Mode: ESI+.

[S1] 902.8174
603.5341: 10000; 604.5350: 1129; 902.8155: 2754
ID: Lipid: TG 54:3 (C57H104O6, [M+NH4]+). Sum composition; the individual chains are not resolved. RT 3183 s.

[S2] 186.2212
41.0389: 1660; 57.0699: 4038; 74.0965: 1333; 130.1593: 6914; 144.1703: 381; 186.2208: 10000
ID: The ion is C12H28N+. RT 3097 s.

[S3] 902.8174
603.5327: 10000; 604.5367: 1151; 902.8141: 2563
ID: Lipid: TG 54:3 (C57H104O6, [M+NH4]+). RT 3150 s.

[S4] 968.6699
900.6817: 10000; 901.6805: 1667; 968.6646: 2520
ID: Unassigned. RT 3131 s.

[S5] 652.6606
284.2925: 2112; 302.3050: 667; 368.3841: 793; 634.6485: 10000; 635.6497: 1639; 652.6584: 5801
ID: [M+H]+ of Cer 42:0;O2, C42H85NO3; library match, given at the level the spectrum supports. RT 3174 s.

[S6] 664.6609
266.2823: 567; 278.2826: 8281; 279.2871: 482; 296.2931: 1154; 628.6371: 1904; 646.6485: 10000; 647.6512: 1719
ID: Ion C43H86NO3+, likely [M+H]+ of C43H85NO3; structure open. RT 3164 s.

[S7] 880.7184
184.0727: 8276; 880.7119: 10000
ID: Lipid: PC O-44:4 (C52H98NO7P, [M+H]+). RT 3189 s.

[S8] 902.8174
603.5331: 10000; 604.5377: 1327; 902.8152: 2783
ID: [M+NH4]+ of TG 54:3, C57H104O6 (rule-based lipid annotation). RT 3181 s.

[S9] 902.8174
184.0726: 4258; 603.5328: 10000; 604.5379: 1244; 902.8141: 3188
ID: Lipid: TG 54:3 (C57H104O6, [M+NH4]+). RT 3116 s.

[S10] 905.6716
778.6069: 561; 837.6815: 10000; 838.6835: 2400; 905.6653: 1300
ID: Not annotated. RT 3087 s.

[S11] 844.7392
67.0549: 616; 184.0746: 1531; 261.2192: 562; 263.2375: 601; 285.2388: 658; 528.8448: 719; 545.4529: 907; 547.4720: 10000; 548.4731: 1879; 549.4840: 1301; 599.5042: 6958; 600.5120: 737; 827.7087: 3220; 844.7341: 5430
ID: Level 3: TG 50:4 | C53H94O6 | [M+NH4]+. RT 3091 s.

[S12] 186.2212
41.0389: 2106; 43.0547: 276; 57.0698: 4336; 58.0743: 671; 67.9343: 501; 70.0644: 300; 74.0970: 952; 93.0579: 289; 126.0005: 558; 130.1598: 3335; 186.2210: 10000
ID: The ion is C12H28N+. RT 3091 s.

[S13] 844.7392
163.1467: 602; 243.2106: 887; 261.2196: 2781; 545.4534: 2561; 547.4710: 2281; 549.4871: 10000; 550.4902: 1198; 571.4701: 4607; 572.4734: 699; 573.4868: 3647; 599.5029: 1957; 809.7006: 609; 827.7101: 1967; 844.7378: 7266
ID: Level 3: TG 50:4 | C53H94O6 | [M+NH4]+. RT 3160 s.

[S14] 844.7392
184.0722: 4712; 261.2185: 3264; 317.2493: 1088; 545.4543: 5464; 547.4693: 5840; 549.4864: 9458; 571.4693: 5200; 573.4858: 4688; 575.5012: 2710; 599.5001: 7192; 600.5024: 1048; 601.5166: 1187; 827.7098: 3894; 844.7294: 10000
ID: triacylglycerol; TG 50:4; C53H94O6; [M+NH4]+. RT 3125 s.

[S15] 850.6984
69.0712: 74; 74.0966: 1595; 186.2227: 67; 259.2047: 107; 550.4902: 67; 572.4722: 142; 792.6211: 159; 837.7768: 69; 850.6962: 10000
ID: No annotation. RT 3163 s.

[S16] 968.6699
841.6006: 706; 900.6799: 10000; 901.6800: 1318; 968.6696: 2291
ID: No confident match or formula. RT 3128 s.

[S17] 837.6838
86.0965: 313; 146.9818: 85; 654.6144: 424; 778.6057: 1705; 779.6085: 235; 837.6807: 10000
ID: Ion C47H95N2NaO6P+, likely [M+Na]+ of C47H95N2O6P; structure open. Likely class: Sphingolipids. RT 3109 s.

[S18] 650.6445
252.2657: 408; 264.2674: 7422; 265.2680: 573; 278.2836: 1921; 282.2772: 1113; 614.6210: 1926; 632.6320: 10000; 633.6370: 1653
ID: Cer 18:1;O2/24:0, C42H83NO3, [M+H]+; ceramide by its class-specific fragments. RT 3104 s.

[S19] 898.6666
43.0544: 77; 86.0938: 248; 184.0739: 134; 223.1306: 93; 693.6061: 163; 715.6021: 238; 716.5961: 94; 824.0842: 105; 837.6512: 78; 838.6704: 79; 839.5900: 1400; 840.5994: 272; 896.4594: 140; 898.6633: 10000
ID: Ion C52H94NNaO7P+, likely [M+Na]+ of C52H94NO7P; structure open. Likely class: Glycerophospholipids. RT 3094 s.

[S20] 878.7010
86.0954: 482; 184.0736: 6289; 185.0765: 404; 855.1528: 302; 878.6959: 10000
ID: Lipid: PC O-44:5 (C52H96NO7P, [M+H]+). RT 3087 s.

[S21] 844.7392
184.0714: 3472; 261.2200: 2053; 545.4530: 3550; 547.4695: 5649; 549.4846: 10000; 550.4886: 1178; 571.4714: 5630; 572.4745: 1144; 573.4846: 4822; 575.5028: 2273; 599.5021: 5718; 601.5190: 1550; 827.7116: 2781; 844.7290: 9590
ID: [M+NH4]+ of TG 50:4, C53H94O6 (rule-based lipid annotation). RT 3127 s.

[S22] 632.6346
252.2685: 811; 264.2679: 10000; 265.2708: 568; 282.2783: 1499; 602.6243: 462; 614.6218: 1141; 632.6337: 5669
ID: Head-group and chain ions give ceramide: Cer 18:1;O2/24:0, C42H83NO3, [M+H-H2O]+. RT 3119 s.

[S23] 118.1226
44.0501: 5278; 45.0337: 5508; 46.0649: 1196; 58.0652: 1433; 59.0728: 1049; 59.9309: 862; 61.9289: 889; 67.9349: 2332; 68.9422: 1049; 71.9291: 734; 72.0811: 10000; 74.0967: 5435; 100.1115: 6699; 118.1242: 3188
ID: Tentative: N,N-Diethylethanolamine (C6H15NO, [M+H]+), CCN(CC)CCO, or a close isomer. RT 3176 s.

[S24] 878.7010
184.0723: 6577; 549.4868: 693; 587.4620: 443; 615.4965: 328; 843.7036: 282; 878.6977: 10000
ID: Level 3: PC O-44:5 | C52H96NO7P | [M+H]+. Only the total of carbons and double bonds is known. RT 3155 s.

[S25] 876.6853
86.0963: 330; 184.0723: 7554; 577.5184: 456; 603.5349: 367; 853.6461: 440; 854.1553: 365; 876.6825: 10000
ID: Lipid: PC O-44:6 (C52H94NO7P, [M+H]+). Only the total of carbons and double bonds is known. RT 3092 s.

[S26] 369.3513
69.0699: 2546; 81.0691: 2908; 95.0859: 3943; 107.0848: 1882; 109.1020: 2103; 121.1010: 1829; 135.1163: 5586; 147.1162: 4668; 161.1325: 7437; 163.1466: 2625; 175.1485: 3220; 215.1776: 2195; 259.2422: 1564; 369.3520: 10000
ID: The ion is C27H45+. RT 3098 s.

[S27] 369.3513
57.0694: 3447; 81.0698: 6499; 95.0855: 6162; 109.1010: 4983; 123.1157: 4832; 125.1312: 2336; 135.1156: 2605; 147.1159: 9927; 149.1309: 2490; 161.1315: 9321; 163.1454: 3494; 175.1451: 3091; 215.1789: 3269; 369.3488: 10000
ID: The ion is C27H45+. RT 3075 s.

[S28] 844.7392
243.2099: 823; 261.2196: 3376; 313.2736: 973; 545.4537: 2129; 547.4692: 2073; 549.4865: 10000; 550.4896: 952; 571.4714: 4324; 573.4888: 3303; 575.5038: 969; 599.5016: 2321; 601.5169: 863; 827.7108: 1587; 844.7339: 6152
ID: Level 3: TG 50:4 | C53H94O6 | [M+NH4]+. Sum composition; the individual chains are not resolved. RT 3158 s.

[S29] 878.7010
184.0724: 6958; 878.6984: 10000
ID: [M+H]+ of PC O-44:5, C52H96NO7P. RT 3121 s.

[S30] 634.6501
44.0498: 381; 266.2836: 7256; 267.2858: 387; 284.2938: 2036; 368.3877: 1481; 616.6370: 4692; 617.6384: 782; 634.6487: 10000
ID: The ion is C42H84NO2+. RT 3182 s.
Structure candidates for C42H83NO2 [M+H]+, most likely first: N-[(E,2S,3R)-3-hydroxyoctadec-4-en-2-yl]tetracosanamide, CCCCCCCCCCCCCC=CC(O)C(C)NC(=O)CCCCCCCCCCCCCCCCCCCCCCC, p=30% | none of these, p=70%

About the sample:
Source: Homo sapiens
MS platform: 6545 Q-TOF LC/MS
Title: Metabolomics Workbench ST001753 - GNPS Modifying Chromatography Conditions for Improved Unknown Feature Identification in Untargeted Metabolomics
Keywords: GNPS
